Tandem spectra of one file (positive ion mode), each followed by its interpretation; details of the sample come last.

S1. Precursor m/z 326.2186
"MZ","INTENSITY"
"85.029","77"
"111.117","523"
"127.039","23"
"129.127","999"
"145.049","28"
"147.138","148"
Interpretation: Likely formula C14H28O7 ([M+NH4]+, ion C14H32NO7+). Likely class: Fatty Acyls. (p = 0.99). Observed at 2.1 min.
Peaks: 147.138 C8H19O2+; 129.127 C8H17O+; 111.117 C8H15+; 85.029 C4H5O2+

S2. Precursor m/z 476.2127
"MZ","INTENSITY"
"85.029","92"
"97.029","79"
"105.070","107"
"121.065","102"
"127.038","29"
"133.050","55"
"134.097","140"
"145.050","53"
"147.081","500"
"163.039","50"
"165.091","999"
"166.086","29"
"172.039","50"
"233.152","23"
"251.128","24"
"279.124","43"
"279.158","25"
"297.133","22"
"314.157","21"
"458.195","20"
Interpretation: Likely formula C21H30O11 ([M+NH4]+, ion C21H34NO11+). (p = 0.84). Observed at 2.1 min.
Peaks: 172.039 C10H6NO2+; 165.091 C10H13O2+; 163.039 C9H7O3+; 147.081 C10H11O+; 145.050 C6H9O4+; 133.050 C5H9O4+; 121.065 C8H9O+; 105.070 C8H9+; 97.029 C5H5O2+; 85.029 C4H5O2+

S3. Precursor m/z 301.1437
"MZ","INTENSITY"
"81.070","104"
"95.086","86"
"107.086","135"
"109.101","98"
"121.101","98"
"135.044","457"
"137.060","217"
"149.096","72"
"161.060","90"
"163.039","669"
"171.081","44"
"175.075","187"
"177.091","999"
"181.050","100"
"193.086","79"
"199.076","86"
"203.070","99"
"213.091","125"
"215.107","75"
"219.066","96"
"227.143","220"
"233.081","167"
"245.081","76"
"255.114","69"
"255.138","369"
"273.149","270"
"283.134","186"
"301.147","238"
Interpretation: Composition C18H21O4+; not identified further. (p = 1.00). Observed at 2.1 min.
Peaks: 301.147 C18H21O4+ precursor; 283.134 C18H19O3+ (H2O lost); 273.149 C17H21O3+ (CO lost); 255.138 C17H19O2+ (CH2O2 lost); 245.081 C14H13O4+ (C4H8 lost); 233.081 C13H13O4+ (C5H8 lost); 227.143 C16H19O+ (C2H2O3 lost); 219.066 C12H11O4+ (C6H10 lost); 215.107 C14H15O2+ (C4H6O2 lost); 213.091 C14H13O2+ (C4H8O2 lost); 203.070 C12H11O3+ (C6H10O lost); 199.076 C13H11O2+; 193.086 C11H13O3+; 181.050 C9H9O4+; 177.091 C11H13O2+; 175.075 C11H11O2+; 171.081 C12H11O+; 163.039 C9H7O3+; 161.060 C10H9O2+; 149.096 C10H13O+; 137.060 C8H9O2+; 135.044 C8H7O2+; 121.101 C9H13+; 109.101 C8H13+; 107.086 C8H11+; 95.086 C7H11+; 81.070 C6H9+

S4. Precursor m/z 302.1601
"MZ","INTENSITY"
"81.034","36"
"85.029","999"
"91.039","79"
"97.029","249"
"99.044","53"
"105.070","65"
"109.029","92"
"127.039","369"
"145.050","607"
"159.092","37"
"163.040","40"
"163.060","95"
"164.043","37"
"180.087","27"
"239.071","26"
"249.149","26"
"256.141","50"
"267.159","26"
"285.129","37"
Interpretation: Neutral formula C14H20O6 ([M+NH4]+); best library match Phenylethyl 2-Glucoside, SMILES OCC1OC(OCCc2ccccc2)C(O)C(O)C1O. A positional isomer or stereoisomer could give the same spectrum. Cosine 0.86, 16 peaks. Observed at 2.2 min.
Peaks: 180.087 C6H14NO5+; 163.060 C6H11O5+; 145.050 C6H9O4+; 127.039 C6H7O3+; 109.029 C6H5O2+; 105.070 C8H9+; 99.044 C5H7O2+; 97.029 C5H5O2+; 91.039 C3H7O3+; 85.029 C4H5O2+; 81.034 C5H5O+

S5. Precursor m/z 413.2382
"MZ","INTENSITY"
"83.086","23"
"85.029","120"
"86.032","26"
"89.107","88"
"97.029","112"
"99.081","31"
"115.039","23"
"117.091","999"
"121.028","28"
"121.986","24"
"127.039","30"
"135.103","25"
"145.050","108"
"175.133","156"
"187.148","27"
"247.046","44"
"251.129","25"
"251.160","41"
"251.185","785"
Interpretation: Likely formula C18H36O10 ([M+H]+, ion C18H37O10+). (p = 0.97). Observed at 2.2 min.
Peaks: 251.185 C12H27O5+; 175.133 C9H19O3+; 145.050 C6H9O4+; 117.091 C6H13O2+; 97.029 C5H5O2+; 85.029 C4H5O2+

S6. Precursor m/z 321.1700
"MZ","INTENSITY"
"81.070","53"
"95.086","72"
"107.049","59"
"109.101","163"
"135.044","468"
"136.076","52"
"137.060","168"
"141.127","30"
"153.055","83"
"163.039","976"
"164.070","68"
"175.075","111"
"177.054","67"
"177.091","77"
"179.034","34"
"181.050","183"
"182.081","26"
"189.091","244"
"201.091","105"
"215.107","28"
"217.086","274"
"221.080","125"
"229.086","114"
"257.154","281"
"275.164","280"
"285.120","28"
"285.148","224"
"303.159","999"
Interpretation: Likely formula C18H24O5 ([M+H]+, ion C18H25O5+). (p = 0.96). Observed at 2.3 min.
Peaks: 303.159 C18H23O4+ (H2O lost); 285.148 C18H21O3+ (2 H2O lost); 275.164 C17H23O3+ (CH2O2 lost); 257.154 C17H21O2+ (CH2O2 + H2O lost); 221.080 C12H13O4+; 217.086 C13H13O3+; 201.091 C13H13O2+; 189.091 C12H13O2+; 181.050 C9H9O4+; 177.091 C11H13O2+; 177.054 C10H9O3+; 175.075 C11H11O2+; 163.039 C9H7O3+; 153.055 C8H9O3+; 137.060 C8H9O2+; 135.044 C8H7O2+; 109.101 C8H13+; 107.049 C7H7O+; 95.086 C7H11+; 81.070 C6H9+

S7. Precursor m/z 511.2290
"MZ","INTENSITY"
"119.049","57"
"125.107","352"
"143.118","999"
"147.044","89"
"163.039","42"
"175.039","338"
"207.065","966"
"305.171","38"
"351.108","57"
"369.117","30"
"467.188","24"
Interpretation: Likely formula C24H34N2O10 ([M+H]+, ion C24H35N2O10+). (p = 0.92). Observed at 2.4 min.
Peaks: 351.108 C17H19O8+; 207.065 C11H11O4+; 175.039 C10H7O3+; 163.039 C9H7O3+; 147.044 C9H7O2+; 143.118 C7H15N2O+; 125.107 C7H13N2+; 119.049 C8H7O+

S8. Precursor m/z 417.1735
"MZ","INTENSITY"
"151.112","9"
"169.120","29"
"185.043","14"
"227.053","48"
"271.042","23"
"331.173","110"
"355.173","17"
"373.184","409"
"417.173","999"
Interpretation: Likely formula C17H30O10 ([M+Na]+, ion C17H30NaO10+). Likely class: Fatty Acyls. (p = 0.98). Observed at 2.4 min.
Peaks: 417.173 C17H30NaO10+ precursor; 373.184 C16H30NaO8+ (CO2 lost); 355.173 C16H28NaO7+ (CH2O3 lost); 331.173 C14H28NaO7+ (C3H2O3 lost); 271.042 C9H12NaO8+; 227.053 C8H12NaO6+; 169.120 C8H18NaO2+

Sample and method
Species: Cucumis melo
Instrument: Q Exactive
This injection: treatment: Pseudomonas 1606 and 3610 together; material: leaf 6
Data set: bacterized plants
Keywords: Bacterized plants
